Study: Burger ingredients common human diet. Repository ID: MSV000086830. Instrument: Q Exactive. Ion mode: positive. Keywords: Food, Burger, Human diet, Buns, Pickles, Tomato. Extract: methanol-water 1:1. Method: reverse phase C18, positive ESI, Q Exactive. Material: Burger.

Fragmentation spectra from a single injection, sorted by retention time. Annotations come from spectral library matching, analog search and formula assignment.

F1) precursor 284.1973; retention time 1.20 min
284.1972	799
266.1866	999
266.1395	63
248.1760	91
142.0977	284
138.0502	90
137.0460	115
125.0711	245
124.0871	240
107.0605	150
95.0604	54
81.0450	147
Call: C14H26N3O3+; most likely C14H25N3O3 as [M+H]+. No structure assigned. Confidence 0.98.
Fragment ions: 81.0450 = C4H5N2+; 95.0604 = C5H7N2+ loss of C9H19NO3; 107.0605 = C6H7N2+ loss of C8H19NO3; 124.0871 = C6H10N3+ loss of C8H16O3; 125.0711 = C6H9N2O+ loss of C8H17NO2; 142.0977 = C6H12N3O+ loss of C8H14O2; 248.1760 = C14H22N3O+ loss of 2 H2O; 266.1866 = C14H24N3O2+ loss of H2O; 284.1972 = precursor
Possible structures for C14H25N3O3 [M+H]+ (probability): CCCCCC(O)CC(=O)NC(CO)Cc1cnc[nH]1 (in silico) 7%; CCC(O)CCCCC(=O)NC(CO)Cc1cnc[nH]1 (in silico) 3%; O=C(CCCCCCCO)NC(CO)Cc1cnc[nH]1 (in silico) 3%; none of these 87%

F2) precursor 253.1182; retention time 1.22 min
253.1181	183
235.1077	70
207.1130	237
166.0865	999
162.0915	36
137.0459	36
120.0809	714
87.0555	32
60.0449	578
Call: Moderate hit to Ser-phe, NC(CO)C(=O)NC(Cc1ccccc1)C(=O)O; C12H16N2O4 as [M+H]+. The formula is firmer than the structure.
Fragment ions: 60.0449 = C2H6NO+ loss of C10H11NO3; 87.0555 = C3H7N2O+ loss of C9H10O3; 120.0809 = C8H10N+ loss of C4H7NO4; 162.0915 = C10H12NO+ loss of C2H5NO3; 166.0865 = C9H12NO2+ loss of C3H5NO2; 207.1130 = C11H15N2O2+ loss of CH2O2; 235.1077 = C12H15N2O3+ loss of H2O; 253.1181 = precursor

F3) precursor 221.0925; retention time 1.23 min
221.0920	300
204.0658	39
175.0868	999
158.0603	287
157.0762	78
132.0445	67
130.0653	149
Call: Ion formula C11H13N2O3+; adduct and structure open. Confidence 1.00.
Fragment ions: 130.0653 = C9H8N+ loss of C2H5NO3; 132.0445 = C8H6NO+ loss of C3H7NO2; 157.0762 = C10H9N2+ loss of CH2O2 + H2O; 158.0603 = C10H8NO+ loss of CH5NO2; 175.0868 = C10H11N2O+ loss of CH2O2; 221.0920 = precursor

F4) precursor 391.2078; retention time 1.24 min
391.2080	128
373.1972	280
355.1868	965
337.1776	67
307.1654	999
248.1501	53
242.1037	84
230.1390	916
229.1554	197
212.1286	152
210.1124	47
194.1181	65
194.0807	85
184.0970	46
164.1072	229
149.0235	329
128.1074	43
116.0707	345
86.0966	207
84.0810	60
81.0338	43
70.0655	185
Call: C17H31N2O8+; most likely C17H30N2O8 as [M+H]+. No structure assigned. Confidence 0.98.
Fragment ions: 70.0655 = C4H8N+; 81.0338 = C5H5O+; 84.0810 = C5H10N+; 86.0966 = C5H12N+; 116.0707 = C5H10NO2+; 128.1074 = C7H14NO+; 149.0235 = C8H5O3+; 164.1072 = C10H14NO+; 184.0970 = C9H14NO3+; 194.0807 = C10H12NO3+ loss of C7H19NO5; 194.1181 = C11H16NO2+ loss of C6H15NO6; 210.1124 = C11H16NO3+ loss of C6H15NO5; 212.1286 = C11H18NO3+ loss of C6H13NO5; 229.1554 = C11H21N2O3+ loss of C6H10O5; 230.1390 = C11H20NO4+ loss of C6H11NO4; 248.1501 = C11H22NO5+ loss of C6H9NO3; 307.1654 = C16H23N2O4+ loss of CH8O4; 337.1776 = C17H25N2O5+ loss of 3 H2O; 355.1868 = C17H27N2O6+ loss of 2 H2O; 373.1972 = C17H29N2O7+ loss of H2O; 391.2080 = precursor
Possible structures for C17H30N2O8 [M+H]+ (probability): CC(C)CC(NCC(=O)C(O)C(O)C(O)CO)C(=O)N1CCCC1C(=O)O (in silico) 15%; none of these 85%

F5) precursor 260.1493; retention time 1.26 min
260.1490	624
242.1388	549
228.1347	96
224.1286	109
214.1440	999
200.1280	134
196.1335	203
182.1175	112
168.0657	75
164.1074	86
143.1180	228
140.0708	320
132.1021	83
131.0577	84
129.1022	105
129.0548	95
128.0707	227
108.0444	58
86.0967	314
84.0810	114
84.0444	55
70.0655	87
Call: C12H22NO5+; most likely C12H21NO5 as [M+H]+. No structure assigned. Confidence 0.91.
Fragment ions: 70.0655 = C4H8N+ loss of C8H14O5; 84.0444 = C4H6NO+ loss of C8H16O4; 84.0810 = C5H10N+ loss of C7H12O5; 86.0967 = C5H12N+ loss of C7H10O5; 108.0444 = C6H6NO+ loss of C6H16O4; 128.0707 = C6H10NO2+ loss of C6H12O3; 129.0548 = C6H9O3+ loss of C6H13NO2; 132.1021 = C6H14NO2+ loss of C6H8O3; 140.0708 = C7H10NO2+ loss of C5H12O3; 164.1074 = C10H14NO+ loss of C2H8O4; 182.1175 = C10H16NO2+ loss of C2H6O3; 196.1335 = C11H18NO2+ loss of CH2O2 + H2O; 200.1280 = C10H18NO3+ loss of C2H4O2; 214.1440 = C11H20NO3+ loss of CH2O2; 224.1286 = C12H18NO3+ loss of 2 H2O; 242.1388 = C12H20NO4+ loss of H2O; 260.1490 = precursor

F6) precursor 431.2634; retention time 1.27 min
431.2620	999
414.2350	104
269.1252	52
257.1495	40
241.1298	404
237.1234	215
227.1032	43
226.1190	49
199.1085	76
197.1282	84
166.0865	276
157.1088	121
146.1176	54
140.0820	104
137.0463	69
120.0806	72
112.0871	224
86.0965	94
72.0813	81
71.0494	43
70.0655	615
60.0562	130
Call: C18H35N6O6+; most likely C18H34N6O6 as [M+H]+. No structure assigned. Confidence 0.96.
Fragment ions: 70.0655 = C4H8N+; 71.0494 = C4H7O+; 72.0813 = C4H10N+; 86.0965 = C5H12N+; 112.0871 = C5H10N3+; 120.0806 = C8H10N+; 137.0463 = C5H5N4O+; 140.0820 = C6H10N3O+; 146.1176 = C7H16NO2+; 157.1088 = C6H13N4O+; 166.0865 = C9H12NO2+; 197.1282 = C10H17N2O2+; 199.1085 = C9H15N2O3+; 226.1190 = C10H16N3O3+; 237.1234 = C12H17N2O3+ loss of C6H18N4O3; 241.1298 = C10H17N4O3+ loss of C8H18N2O3; 257.1495 = C12H21N2O4+ loss of C6H14N4O2; 269.1252 = C11H17N4O4+ loss of C7H18N2O2; 414.2350 = C18H32N5O6+ loss of NH3; 431.2620 = precursor

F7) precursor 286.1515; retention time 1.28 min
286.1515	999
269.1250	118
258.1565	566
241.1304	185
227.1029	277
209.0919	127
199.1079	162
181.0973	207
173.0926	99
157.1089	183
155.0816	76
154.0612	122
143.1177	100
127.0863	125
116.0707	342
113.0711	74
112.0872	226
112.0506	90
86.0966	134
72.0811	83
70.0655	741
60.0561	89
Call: C11H20N5O4+; most likely C11H19N5O4 as [M+H]+. No structure assigned. Class: Carboxylic acids and derivatives. Confidence 0.79.
Fragment ions: 70.0655 = C4H8N+; 72.0811 = C4H10N+; 86.0966 = C5H12N+; 112.0506 = C4H6N3O+ loss of C7H14N2O3; 112.0872 = C5H10N3+ loss of C6H10N2O4; 113.0711 = C5H9N2O+ loss of C6H11N3O3; 116.0707 = C5H10NO2+ loss of C6H10N4O2; 127.0863 = C6H11N2O+ loss of C5H9N3O3; 143.1177 = C7H15N2O+ loss of C4H5N3O3; 154.0612 = C6H8N3O2+ loss of C5H12N2O2; 155.0816 = C7H11N2O2+ loss of C4H9N3O2; 157.1089 = C6H13N4O+ loss of C5H7NO3; 173.0926 = C7H13N2O3+ loss of C4H7N3O; 181.0973 = C9H13N2O2+ loss of C2H7N3O2; 199.1079 = C9H15N2O3+ loss of C2H5N3O; 209.0919 = C10H13N2O3+ loss of CH7N3O; 227.1029 = C10H15N2O4+ loss of CH5N3; 241.1304 = C10H17N4O3+ loss of CH3NO; 258.1565 = C10H20N5O3+ loss of CO; 269.1250 = C11H17N4O4+ loss of NH3; 286.1515 = precursor
Possible structures for C11H19N5O4 [M+H]+ (probability): cyclo(L-arginyl-glutamyl), N=C(N)NCCCC1NC(=O)C(CCC(=O)O)NC1=O 41%; NC(N)=NCCCC(N)C(=O)OC(=O)C1CCC(=O)N1 3%; CC1OC(=O)C(CCCNC(=N)N)NC(=O)CNC1=O (in silico) 3%; none of these 53%

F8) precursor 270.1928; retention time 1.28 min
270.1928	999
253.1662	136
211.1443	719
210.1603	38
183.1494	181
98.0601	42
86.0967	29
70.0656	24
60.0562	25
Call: C12H24N5O2+; most likely C12H23N5O2 as [M+H]+. No structure assigned. Confidence 0.98.
Fragment ions: 98.0601 = C5H8NO+ loss of C7H16N4O; 183.1494 = C10H19N2O+ loss of C2H5N3O; 210.1603 = C11H20N3O+ loss of CH4N2O; 211.1443 = C11H19N2O2+ loss of CH5N3; 253.1662 = C12H21N4O2+ loss of NH3; 270.1928 = precursor
Possible structures for C12H23N5O2 [M+H]+ (probability): cyclo(L-Leu-Arg), CC(C)CC1NC(=O)C(CCCNC(=N)N)NC1=O 44%; CCC(C)C1NC(=O)C(CCCNC(=N)N)NC1=O (in silico) 7%; none of these 49%

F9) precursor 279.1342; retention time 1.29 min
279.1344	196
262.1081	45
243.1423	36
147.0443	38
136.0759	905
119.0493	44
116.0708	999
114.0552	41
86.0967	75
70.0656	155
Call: [M+H]+, C14H18N2O4, NC(Cc1ccc(O)cc1)C(=O)N1CCCC1C(=O)O, tyrosyl-proline [level 2].
Fragment ions: 70.0656 = C4H8N+ pyrrolinium (proline/pyrrolidine immonium); 86.0967 = C5H12N+ loss of C9H7NO4; 114.0552 = C5H8NO2+ (piece *N1CCCC1C(=O)O); 116.0708 = C5H10NO2+ (piece *N1CCCC1C(=O)O); 119.0493 = C8H7O+ loss of C6H12N2O3; 136.0759 = C8H10NO+ tyrosine immonium; 147.0443 = C9H7O2+ loss of C5H12N2O2; 262.1081 = C14H16NO4+ loss of NH3; 279.1344 = precursor

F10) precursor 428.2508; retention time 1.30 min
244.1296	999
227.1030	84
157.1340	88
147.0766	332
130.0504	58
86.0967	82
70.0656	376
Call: C19H34N5O6+; most likely C19H33N5O6 as [M+H]+. No structure assigned. Class: Polypeptides. Confidence 1.00.
Fragment ions: 70.0656 = C4H8N+; 86.0967 = C5H12N+; 130.0504 = C5H8NO3+; 147.0766 = C5H11N2O3+; 157.1340 = C8H17N2O+; 227.1030 = C10H15N2O4+; 244.1296 = C10H18N3O4+ loss of C9H16N2O2
Possible structures for C19H33N5O6 [M+H]+ (probability): CCC(C)C(NC(=O)C(C)N)C(=O)N1CCCC1C(=O)NC(CCC(N)=O)C(=O)O (in silico) 10%; CC(C)CC(NC(=O)C(C)N)C(=O)N1CCCC1C(=O)NC(CCC(N)=O)C(=O)O (in silico) 7%; none of these 83%

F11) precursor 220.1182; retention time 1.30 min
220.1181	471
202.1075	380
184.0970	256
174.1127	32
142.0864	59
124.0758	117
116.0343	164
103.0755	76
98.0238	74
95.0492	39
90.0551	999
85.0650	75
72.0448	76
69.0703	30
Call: Putatively pantothenic acid (C9H17NO5, [M+H]+): CC(C)(CO)C(O)C(=O)NCCC(=O)O.
Fragment ions: 69.0703 = C5H9+ loss of C4H9NO5; 72.0448 = C3H6NO+ loss of C6H12O4; 85.0650 = C5H9O+ loss of C4H9NO4; 90.0551 = C3H8NO2+ loss of C6H10O3; 95.0492 = C6H7O+ loss of C3H11NO4; 98.0238 = C4H4NO2+ loss of C5H14O3; 103.0755 = C5H11O2+ (piece *C(O)C(C)(C)CO); 116.0343 = C4H6NO3+ (piece *C(=O)NCCC(=O)O); 124.0758 = C7H10NO+ loss of C2H8O4; 142.0864 = C7H12NO2+ loss of C2H6O3; 174.1127 = C8H16NO3+ loss of CH2O2; 184.0970 = C9H14NO3+ loss of 2 H2O; 202.1075 = C9H16NO4+ loss of H2O; 220.1181 = precursor

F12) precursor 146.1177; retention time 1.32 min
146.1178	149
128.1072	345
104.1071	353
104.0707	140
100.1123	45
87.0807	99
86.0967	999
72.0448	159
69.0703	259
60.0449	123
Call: Ion formula C7H16NO2+; adduct and structure open. Confidence 1.00.
Fragment ions: 60.0449 = C2H6NO+ loss of C5H10O; 69.0703 = C5H9+ loss of C2H7NO2; 72.0448 = C3H6NO+ loss of C4H10O; 86.0967 = C5H12N+ loss of C2H4O2; 87.0807 = C5H11O+ loss of C2H5NO; 100.1123 = C6H14N+ loss of CH2O2; 104.0707 = C4H10NO2+ loss of C3H6; 104.1071 = C5H14NO+ loss of C2H2O; 128.1072 = C7H14NO+ loss of H2O; 146.1178 = precursor

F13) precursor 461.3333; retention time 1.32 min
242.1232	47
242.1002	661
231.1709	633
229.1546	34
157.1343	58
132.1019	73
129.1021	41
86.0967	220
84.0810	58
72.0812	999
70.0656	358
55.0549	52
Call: Ion formula C22H45N4O6+; adduct and structure open. Class: Carboxylic acids and derivatives. Confidence 0.98.
Fragment ions: 55.0549 = C4H7+; 70.0656 = C4H8N+; 72.0812 = C4H10N+; 84.0810 = C5H10N+; 86.0967 = C5H12N+; 129.1021 = C6H13N2O+; 132.1019 = C6H14NO2+; 157.1343 = C8H17N2O+; 231.1709 = C11H23N2O3+; 242.1002 = C9H14N4O4+•

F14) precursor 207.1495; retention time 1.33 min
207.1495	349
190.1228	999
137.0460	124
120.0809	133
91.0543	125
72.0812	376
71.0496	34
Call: C12H19N2O+; most likely C12H18N2O as [M+H]+. No structure assigned. Confidence 0.99.
Fragment ions: 72.0812 = C4H10N+ loss of C8H9NO; 91.0543 = C7H7+ loss of C5H12N2O; 120.0809 = C8H10N+ loss of C4H9NO; 190.1228 = C12H16NO+ loss of NH3; 207.1495 = precursor
Possible structures for C12H18N2O [M+H]+ (probability): N-(4-aminobutyl)-2-phenylacetamide, NCCCCNC(=O)Cc1ccccc1 (in silico) 22%; none of these 78%

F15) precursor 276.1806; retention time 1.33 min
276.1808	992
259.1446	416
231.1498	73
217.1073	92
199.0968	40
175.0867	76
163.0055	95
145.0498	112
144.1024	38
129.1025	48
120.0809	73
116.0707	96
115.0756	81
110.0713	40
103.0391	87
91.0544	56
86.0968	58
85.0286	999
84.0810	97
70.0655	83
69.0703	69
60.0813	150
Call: acylcarnitine; CAR 6:0;O; C13H25NO5; [M+H]+. The places of the oxygens and of any double bond are not determined.
Fragment ions: 60.0813 = C3H10N+; 69.0703 = C5H9+; 70.0655 = C4H8N+; 84.0810 = C5H10N+ loss of C8H16O5; 85.0286 = C4H5O2+ loss of C9H21NO3; 86.0968 = C5H12N+ loss of C8H14O5; 91.0544 = C7H7+ loss of C6H19NO5; 103.0391 = C4H7O3+ loss of C9H19NO2; 115.0756 = C6H11O2+ loss of C7H15NO3; 116.0707 = C5H10NO2+ loss of C8H16O3; 120.0809 = C8H10N+ loss of C5H16O5; 145.0498 = C6H9O4+ loss of C7H17NO; 199.0968 = C10H15O4+ loss of C3H11NO; 217.1073 = C10H17O5+ loss of C3H9N; 276.1808 = precursor

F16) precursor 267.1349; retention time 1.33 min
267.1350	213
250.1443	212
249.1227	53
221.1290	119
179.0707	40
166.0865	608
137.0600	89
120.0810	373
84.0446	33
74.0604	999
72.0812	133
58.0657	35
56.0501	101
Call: H-Thr-Phe-OH, C13H18N2O4, [M+H]+, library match (level 2). SMILES CC(O)C(N)C(=O)NC(Cc1ccccc1)C(=O)O.
Fragment ions: 56.0501 = C3H6N+; 58.0657 = C3H8N+; 72.0812 = C4H10N+ loss of C9H9NO4; 74.0604 = C3H8NO+ loss of C10H11NO3; 84.0446 = C4H6NO+ loss of C9H13NO3; 120.0810 = C8H10N+ phenylalanine immonium; 137.0600 = C8H9O2+ loss of C5H10N2O2; 166.0865 = C9H12NO2+ (piece *NC(Cc1ccccc1)C(=O)O); 221.1290 = C12H17N2O2+ loss of CH2O2; 249.1227 = C13H17N2O3+ loss of H2O; 267.1350 = precursor

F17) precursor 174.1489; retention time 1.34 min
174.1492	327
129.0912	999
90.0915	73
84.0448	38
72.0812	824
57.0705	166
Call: C9H20NO2+; most likely C9H19NO2 as [M+H]+. No structure assigned. Confidence 0.96.
Fragment ions: 57.0705 = C4H9+ loss of C5H11NO2; 72.0812 = C4H10N+ loss of C5H10O2; 90.0915 = C4H12NO+ loss of C5H8O; 129.0912 = C7H13O2+ loss of C2H7N; 174.1492 = precursor
Possible structures for C9H19NO2 [M+H]+ (probability): 2-(dimethylamino)ethyl 3-methylbutanoate, CC(C)CC(=O)OCCN(C)C 9%; 2-(dimethylamino)ethyl 2-methylbutanoate, CCC(C)C(=O)OCCN(C)C 5%; 2-(ethylamino)ethyl 3-methylbutanoate, CCNCCOC(=O)CC(C)C 4%; 1-(dimethylamino)ethyl pentanoate, CCCCC(=O)OC(C)N(C)C 4%; none of these 78%

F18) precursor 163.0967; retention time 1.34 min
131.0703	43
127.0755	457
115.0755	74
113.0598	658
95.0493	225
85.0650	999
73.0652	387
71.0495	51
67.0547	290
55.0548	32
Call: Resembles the [M+H]+ spectrum of Mevalonate (CC(O)(CCO)CC(=O)O, m/z 149.0808); the precursor differs by +CH2. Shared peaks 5, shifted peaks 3. Likely C7H14O4, observed as [M+H]+. The scaffold is a hypothesis.
Fragment ions: 55.0548 = C4H7+ loss of C3H8O4; 67.0547 = C5H7+ loss of C2H8O4; 71.0495 = C4H7O+ loss of C3H8O3; 73.0652 = C4H9O+ loss of C3H6O3; 85.0650 = C5H9O+ loss of C2H6O3; 95.0493 = C6H7O+ loss of CH8O3; 113.0598 = C6H9O2+ loss of CH6O2; 127.0755 = C7H11O2+ loss of 2 H2O

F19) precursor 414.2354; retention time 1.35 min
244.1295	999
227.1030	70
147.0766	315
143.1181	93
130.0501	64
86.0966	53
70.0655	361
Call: C18H32N5O6+; most likely C18H31N5O6 as [M+H]+. No structure assigned. Confidence 1.00.
Fragment ions: 70.0655 = C4H8N+; 86.0966 = C5H12N+; 130.0501 = C5H8NO3+; 143.1181 = C7H15N2O+; 147.0766 = C5H11N2O3+; 227.1030 = C10H15N2O4+ loss of C8H17N3O2; 244.1295 = C10H18N3O4+ loss of C8H14N2O2
Possible structures for C18H31N5O6 [M+H]+ (probability): CC(C)CC(NC(=O)CN)C(=O)N1CCCC1C(=O)NC(CCC(N)=O)C(=O)O (in silico) 6%; CCC(C)C(NC(=O)CN)C(=O)N1CCCC1C(=O)NC(CCC(N)=O)C(=O)O (in silico) 5%; none of these 89%

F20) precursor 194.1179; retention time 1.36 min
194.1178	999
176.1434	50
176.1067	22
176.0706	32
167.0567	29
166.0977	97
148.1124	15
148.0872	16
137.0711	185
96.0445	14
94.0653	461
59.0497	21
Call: C11H16NO2+; most likely C11H15NO2 as [M+H]+. No structure assigned. Confidence 0.94.
Fragment ions: 59.0497 = C3H7O+ loss of C8H9NO; 94.0653 = C6H8N+ loss of C5H8O2; 176.1067 = C11H14NO+ loss of H2O; 194.1178 = precursor
Possible structures for C11H15NO2 [M+H]+ (probability): 4-(Butylamino)benzoic acid, CCCCNc1ccc(C(=O)O)cc1 21%; none of these 79%

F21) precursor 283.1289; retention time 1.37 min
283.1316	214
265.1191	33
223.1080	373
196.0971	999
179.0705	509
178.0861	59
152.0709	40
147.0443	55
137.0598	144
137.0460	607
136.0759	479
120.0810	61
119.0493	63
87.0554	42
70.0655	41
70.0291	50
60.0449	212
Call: C13H19N2O5+; most likely C13H18N2O5 as [M+H]+. No structure assigned. Confidence 0.96.
Fragment ions: 60.0449 = C2H6NO+; 70.0291 = C3H4NO+; 70.0655 = C4H8N+; 87.0554 = C3H7N2O+ loss of C10H12O4; 119.0493 = C8H7O+ loss of C5H12N2O4; 120.0810 = C8H10N+ loss of C5H9NO5; 136.0759 = C8H10NO+ loss of C5H9NO4; 137.0598 = C8H9O2+ loss of C5H10N2O3; 147.0443 = C9H7O2+ loss of C4H12N2O3; 178.0861 = C10H12NO2+ loss of C3H7NO3; 179.0705 = C10H11O3+ loss of C3H8N2O2; 196.0971 = C10H14NO3+ loss of C3H5NO2; 223.1080 = C11H15N2O3+ loss of C2H4O2; 283.1316 = precursor
Possible structures for C13H18N2O5 [M+H]+ (probability): COC(=O)C(Cc1ccc(O)cc1)NC(=O)C(N)CO (in silico) 22%; none of these 78%

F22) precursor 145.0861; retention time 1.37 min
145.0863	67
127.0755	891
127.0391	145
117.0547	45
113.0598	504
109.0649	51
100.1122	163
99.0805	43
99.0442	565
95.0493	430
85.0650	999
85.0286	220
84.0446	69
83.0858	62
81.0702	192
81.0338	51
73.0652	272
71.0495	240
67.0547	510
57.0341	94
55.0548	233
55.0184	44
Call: C7H13O3+; most likely C7H12O3 as [M+H]+. No structure assigned. Confidence 0.82.
Fragment ions: 55.0184 = C3H3O+ loss of C4H10O2; 55.0548 = C4H7+ loss of C3H6O3; 57.0341 = C3H5O+ loss of C4H8O2; 67.0547 = C5H7+ loss of C2H6O3; 71.0495 = C4H7O+ loss of C3H6O2; 73.0652 = C4H9O+ loss of C3H4O2; 81.0338 = C5H5O+ loss of C2H8O2; 81.0702 = C6H9+ loss of CH2O2 + H2O; 83.0858 = C6H11+ loss of CH2O3; 85.0286 = C4H5O2+ loss of C3H8O; 85.0650 = C5H9O+ loss of C2H4O2; 95.0493 = C6H7O+ loss of CH6O2; 99.0442 = C5H7O2+ loss of C2H6O; 99.0805 = C6H11O+ loss of CH2O2; 109.0649 = C7H9O+ loss of 2 H2O; 113.0598 = C6H9O2+ loss of CH4O; 117.0547 = C5H9O3+ loss of C2H4; 127.0755 = C7H11O2+ loss of H2O; 145.0863 = precursor

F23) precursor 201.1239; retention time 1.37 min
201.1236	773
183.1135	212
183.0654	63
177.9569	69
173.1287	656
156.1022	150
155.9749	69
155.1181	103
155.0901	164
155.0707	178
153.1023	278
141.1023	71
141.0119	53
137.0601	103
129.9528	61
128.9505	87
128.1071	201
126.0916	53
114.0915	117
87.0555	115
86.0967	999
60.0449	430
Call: Ion formula C9H17N2O3+; adduct and structure open. Possibly formed in the source. Confidence 1.00.
Fragment ions: 60.0449 = C2H6NO+ loss of C7H11NO2; 86.0967 = C5H12N+ loss of C4H5NO3; 87.0555 = C3H7N2O+ loss of C6H10O2; 114.0915 = C6H12NO+ loss of C3H5NO2; 126.0916 = C7H12NO+ loss of C2H5NO2; 128.1071 = C7H14NO+ loss of C2H3NO2; 137.0601 = C8H9O2+ loss of CH8N2O; 141.1023 = C7H13N2O+ loss of C2H4O2; 153.1023 = C8H13N2O+ loss of CH4O2; 155.0707 = C8H11O3+ loss of CH6N2; 155.1181 = C8H15N2O+ loss of CH2O2; 156.1022 = C8H14NO2+ loss of CH3NO; 173.1287 = C8H17N2O2+ loss of CO; 183.1135 = C9H15N2O2+ loss of H2O; 201.1236 = precursor

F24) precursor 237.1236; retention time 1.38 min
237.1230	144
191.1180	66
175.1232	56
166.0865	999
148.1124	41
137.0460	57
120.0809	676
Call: C12H17N2O3+; most likely C12H16N2O3 as [M+H]+. No structure assigned. Confidence 0.99.
Fragment ions: 120.0809 = C8H10N+ loss of C4H7NO3; 148.1124 = C10H14N+ loss of C2H3NO3; 166.0865 = C9H12NO2+ loss of C3H5NO; 175.1232 = C11H15N2+ loss of CH2O3; 191.1180 = C11H15N2O+ loss of CH2O2; 237.1230 = precursor
Possible structures for C12H16N2O3 [M+H]+ (probability): Ala-phe, CC(N)C(=O)NC(Cc1ccccc1)C(=O)O 30%; none of these 70%

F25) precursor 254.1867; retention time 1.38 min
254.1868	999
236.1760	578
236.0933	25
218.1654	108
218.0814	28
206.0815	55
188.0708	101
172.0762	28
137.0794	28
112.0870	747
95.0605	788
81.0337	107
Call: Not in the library, but it fragments like 3-hydroxynonanoyl histamine (CCCCCCC(O)CC(=O)NCCc1c[nH]cn1) offset by -14.0157 = -CH2. (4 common, 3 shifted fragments) That gives C13H23N3O2 ([M+H]+). The scaffold is a hypothesis.
Fragment ions: 95.0605 = C5H7N2+ loss of C8H17NO2; 112.0870 = C5H10N3+ loss of C8H14O2; 218.1654 = C13H20N3+ loss of 2 H2O; 236.1760 = C13H22N3O+ loss of H2O; 254.1868 = precursor
